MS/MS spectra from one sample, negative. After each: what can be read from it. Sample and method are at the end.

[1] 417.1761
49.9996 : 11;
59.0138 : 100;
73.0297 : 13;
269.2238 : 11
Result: Ion formula C19H29O10-; adduct and structure open. Retention time: 18.4 min. Energy setting: 30.
Peak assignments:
73.0297 C3H5O2-
59.0138 C2H3O2-

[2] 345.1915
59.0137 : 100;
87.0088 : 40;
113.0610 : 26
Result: Ion formula C17H29O7-; adduct and structure open. Retention time: 18.4 min. Energy setting: 30.
Peak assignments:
113.0610 C6H9O2-
87.0088 C3H3O3-
59.0137 C2H3O2-

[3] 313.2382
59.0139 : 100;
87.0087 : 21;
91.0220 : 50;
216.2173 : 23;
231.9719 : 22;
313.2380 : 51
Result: Ion formula C18H33O4-; adduct and structure open. Retention time: 18.5 min. Energy setting: 30.
Peak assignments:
313.2380 C18H33O4- (precursor)
87.0087 C3H3O3-
59.0139 C2H3O2-

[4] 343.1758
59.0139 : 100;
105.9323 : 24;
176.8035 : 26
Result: Ion formula C17H27O7-; adduct and structure open. Retention time: 18.5 min. Energy setting: 30.
Peak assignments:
59.0139 C2H3O2-

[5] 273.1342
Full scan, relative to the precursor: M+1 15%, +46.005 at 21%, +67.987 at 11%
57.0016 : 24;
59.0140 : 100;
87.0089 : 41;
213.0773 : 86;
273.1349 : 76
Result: Ion formula C13H21O6-; adduct and structure open. Retention time: 18.4 min. Energy setting: 30.
Peak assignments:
273.1349 C13H21O6- (precursor)
213.0773 C10H13O5- loss of C3H8O
87.0089 C3H3O3- loss of C10H18O3
59.0140 C2H3O2-

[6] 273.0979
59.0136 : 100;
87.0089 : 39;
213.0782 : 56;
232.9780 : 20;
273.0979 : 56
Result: Ion formula C12H17O7-; adduct and structure open. Retention time: 18.4 min. Energy setting: 30.
Peak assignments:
273.0979 C12H17O7- (precursor)
87.0089 C3H3O3- loss of C9H14O4
59.0136 C2H3O2-

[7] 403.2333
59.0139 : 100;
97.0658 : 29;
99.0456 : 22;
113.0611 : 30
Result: Ion formula C20H35O8-; adduct and structure open. Retention time: 18.4 min. Energy setting: 30.
Peak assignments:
113.0611 C6H9O2-
99.0456 C5H7O2-
97.0658 C6H9O-
59.0139 C2H3O2-

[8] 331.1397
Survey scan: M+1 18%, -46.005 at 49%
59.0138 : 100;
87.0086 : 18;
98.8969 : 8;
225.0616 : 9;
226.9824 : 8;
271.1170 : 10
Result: Ion formula C15H23O8-; adduct and structure open. Retention time: 18.4 min. Energy setting: 30.
Peak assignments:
225.0616 C7H13O8- loss of C8H10
87.0086 C3H3O3-
59.0138 C2H3O2-

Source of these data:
Species: Caenorhabditis elegans
Acquired on: Thermo Orbitrap ID-X Tribrid
Medium: NGM plates with OP50, 51 mM NaCl
Material: whole worms (day 1 adults)
Genotype: osm-8(dr170) mutant
Method: negative mode lipidomics, C18
Time: day 1 adult
Sample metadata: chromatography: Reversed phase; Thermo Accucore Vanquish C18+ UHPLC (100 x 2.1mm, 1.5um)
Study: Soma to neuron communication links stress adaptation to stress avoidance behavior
